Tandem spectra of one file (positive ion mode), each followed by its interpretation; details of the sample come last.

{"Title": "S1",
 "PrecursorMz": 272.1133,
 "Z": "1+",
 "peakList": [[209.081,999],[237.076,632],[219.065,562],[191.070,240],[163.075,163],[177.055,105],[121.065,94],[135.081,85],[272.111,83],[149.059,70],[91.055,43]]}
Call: The ion is C12H18NO6+. Retention time: 10.0 min.
Assigned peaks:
  91.055 C7H7+ loss of C5H11NO6
  121.065 C8H9O+ loss of C4H9NO5
  135.081 C9H11O+ loss of C3H7NO5
  149.059 C9H9O2+ loss of C3H9NO4
  163.075 C10H11O2+ loss of C2H7NO4
  177.055 C10H9O3+ loss of C2H9NO3
  191.070 C11H11O3+ loss of CH7NO3
  209.081 C11H13O4+ loss of CH5NO2
  219.065 C12H11O4+ loss of 2 H2O + NH3
  237.076 C12H13O5+ loss of H2O + NH3
  272.111 C12H18NO6+ (precursor)

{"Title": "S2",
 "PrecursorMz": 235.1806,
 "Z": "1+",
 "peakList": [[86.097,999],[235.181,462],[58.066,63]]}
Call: C14H23N2O+; most likely C14H22N2O as [M+H]+. No structure assigned. Retention time: 10.6 min.
Assigned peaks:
  58.066 C3H8N+ loss of C11H15NO
  86.097 C5H12N+ loss of C9H11NO
  235.181 C14H23N2O+ (precursor)

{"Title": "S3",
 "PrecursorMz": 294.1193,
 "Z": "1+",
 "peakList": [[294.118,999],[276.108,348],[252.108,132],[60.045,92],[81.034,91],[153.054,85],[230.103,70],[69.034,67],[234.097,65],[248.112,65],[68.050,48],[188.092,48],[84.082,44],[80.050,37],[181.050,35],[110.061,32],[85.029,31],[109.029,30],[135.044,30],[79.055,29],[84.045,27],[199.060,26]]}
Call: C11H20NO8+; most likely C11H19NO8 as [M+H]+. No structure assigned. Retention time: 9.9 min.
Assigned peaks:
  60.045 C2H6NO+
  68.050 C4H6N+
  69.034 C4H5O+
  79.055 C6H7+
  80.050 C5H6N+
  81.034 C5H5O+
  84.045 C4H6NO+
  84.082 C5H10N+
  85.029 C4H5O2+
  109.029 C6H5O2+ loss of C5H15NO6
  110.061 C6H8NO+ loss of C5H12O7
  135.044 C8H7O2+ loss of C3H13NO6
  153.054 C8H9O3+ loss of C3H11NO5
  181.050 C9H9O4+ loss of C2H11NO4
  188.092 C8H14NO4+ loss of C3H6O4
  199.060 C9H11O5+ loss of C2H9NO3
  230.103 C10H16NO5+ loss of CH2O2 + H2O
  234.097 C9H16NO6+ loss of C2H4O2
  252.108 C9H18NO7+ loss of C2H2O
  276.108 C11H18NO7+ loss of H2O
  294.118 C11H20NO8+ (precursor)

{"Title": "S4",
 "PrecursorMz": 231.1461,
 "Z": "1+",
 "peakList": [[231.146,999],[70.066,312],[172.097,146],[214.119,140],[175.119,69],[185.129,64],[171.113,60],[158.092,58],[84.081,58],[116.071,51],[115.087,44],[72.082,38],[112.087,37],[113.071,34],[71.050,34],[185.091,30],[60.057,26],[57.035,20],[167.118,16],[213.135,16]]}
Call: C9H19N4O3+; most likely C9H18N4O3 as [M+H]+. No structure assigned. Retention time: 9.9 min.
Assigned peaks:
  57.035 C3H5O+ loss of C6H14N4O2
  70.066 C4H8N+ loss of C5H11N3O3
  71.050 C4H7O+ loss of C5H12N4O2
  72.082 C4H10N+ loss of C5H9N3O3
  84.081 C5H10N+ loss of C4H9N3O3
  112.087 C5H10N3+ loss of C4H9NO3
  113.071 C5H9N2O+ loss of C4H10N2O2
  115.087 C5H11N2O+ loss of C4H8N2O2
  116.071 C5H10NO2+ loss of C4H9N3O
  158.092 C6H12N3O2+ loss of C3H7NO
  171.113 C8H15N2O2+ loss of CH4N2O
  172.097 C8H14NO3+ loss of CH5N3
  175.119 C6H15N4O2+ loss of C3H4O
  185.091 C8H13N2O3+ loss of CH6N2
  213.135 C9H17N4O2+ loss of H2O
  214.119 C9H16N3O3+ loss of NH3
  231.146 C9H19N4O3+ (precursor)

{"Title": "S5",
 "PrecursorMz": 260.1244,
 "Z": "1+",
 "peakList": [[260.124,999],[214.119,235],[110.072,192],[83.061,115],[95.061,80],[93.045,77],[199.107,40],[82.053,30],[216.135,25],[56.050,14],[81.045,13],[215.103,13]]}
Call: C10H18N3O5+; most likely C10H17N3O5 as [M+H]+. No structure assigned. Retention time: 12.0 min.
Assigned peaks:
  56.050 C3H6N+
  81.045 C4H5N2+ loss of C6H13NO5
  83.061 C4H7N2+ loss of C6H11NO5
  93.045 C5H5N2+ loss of C5H13NO5
  95.061 C5H7N2+ loss of C5H11NO5
  110.072 C5H8N3+ loss of C5H10O5
  199.107 C9H15N2O3+ loss of CH3NO2
  214.119 C9H16N3O3+ loss of CH2O2
  215.103 C9H15N2O4+ loss of CH3NO
  216.135 C9H18N3O3+ loss of CO2
  260.124 C10H18N3O5+ (precursor)

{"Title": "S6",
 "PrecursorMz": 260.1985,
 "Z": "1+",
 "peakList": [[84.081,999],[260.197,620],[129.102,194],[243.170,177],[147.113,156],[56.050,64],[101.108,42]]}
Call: Putatively H-Lys-Leu-OH (C12H25N3O3, [M+H]+): CC(C)CC(NC(=O)C(N)CCCCN)C(=O)O Stereochemistry is not determined. Retention time: 10.0 min.
Assigned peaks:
  56.050 C3H6N+
  84.081 C5H10N+ loss of C7H16N2O3
  101.108 C5H13N2+ loss of C7H13NO3
  129.102 C6H13N2O+ loss of C6H13NO2
  147.113 C6H15N2O2+ loss of C6H11NO
  243.170 C12H23N2O3+ loss of NH3
  260.197 C12H26N3O3+ (precursor)

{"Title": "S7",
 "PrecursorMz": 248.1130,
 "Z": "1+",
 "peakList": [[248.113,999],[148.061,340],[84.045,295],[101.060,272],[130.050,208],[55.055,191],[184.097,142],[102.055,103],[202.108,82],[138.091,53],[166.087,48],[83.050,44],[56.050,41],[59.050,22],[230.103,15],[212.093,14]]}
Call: C10H18NO6+; most likely C10H17NO6 as [M+H]+. No structure assigned. Retention time: 11.2 min.
Structure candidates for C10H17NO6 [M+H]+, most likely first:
  CC(CCC(=O)O)NC(CCC(=O)O)C(=O)O (in silico), p=17%
  not listed, p=83%
Assigned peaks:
  55.055 C4H7+ loss of C6H11NO6
  56.050 C3H6N+ loss of C7H12O6
  59.050 C3H7O+ loss of C7H11NO5
  83.050 C5H7O+ loss of C5H11NO5
  84.045 C4H6NO+ loss of C6H12O5
  101.060 C5H9O2+ loss of C5H9NO4
  102.055 C4H8NO2+ loss of C6H10O4
  130.050 C5H8NO3+ loss of C5H10O3
  138.091 C8H12NO+ loss of C2H6O5
  148.061 C5H10NO4+ loss of C5H8O2
  166.087 C9H12NO2+ loss of CH6O4
  184.097 C9H14NO3+ loss of CH2O2 + H2O
  202.108 C9H16NO4+ loss of CH2O2
  212.093 C10H14NO4+ loss of 2 H2O
  230.103 C10H16NO5+ loss of H2O
  248.113 C10H18NO6+ (precursor)

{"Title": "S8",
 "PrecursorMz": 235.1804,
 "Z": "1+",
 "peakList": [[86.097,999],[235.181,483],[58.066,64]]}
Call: C14H23N2O+; most likely C14H22N2O as [M+H]+. No structure assigned. Retention time: 11.9 min.
Assigned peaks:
  58.066 C3H8N+ loss of C11H15NO
  86.097 C5H12N+ loss of C9H11NO
  235.181 C14H23N2O+ (precursor)

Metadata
Organism: Homo sapiens
MS platform: Thermo Q Exactive HF hybrid Orbitrap
Preparation in this study: Stool polar metabolite extraction at 10 mg/mL; HILIC (SeQuant ZIC-pHILIC) LC-MS/MS on Thermo Q Exactive HF with data-dependent acquisition.
Study design: Global polar stool metabolomics in children at high risk of peanut allergy, comparing those who developed peanut allergy with those who stayed tolerant. Stool was sampled in infancy and again in mid-childhood from the same children.
Run details: time: infancy; material: feces; clinical group: not peanut allergic (tolerant); chromatography: HILIC; SeQuant ZIC-pHILIC (150 x 2.1 mm,5um)
Project: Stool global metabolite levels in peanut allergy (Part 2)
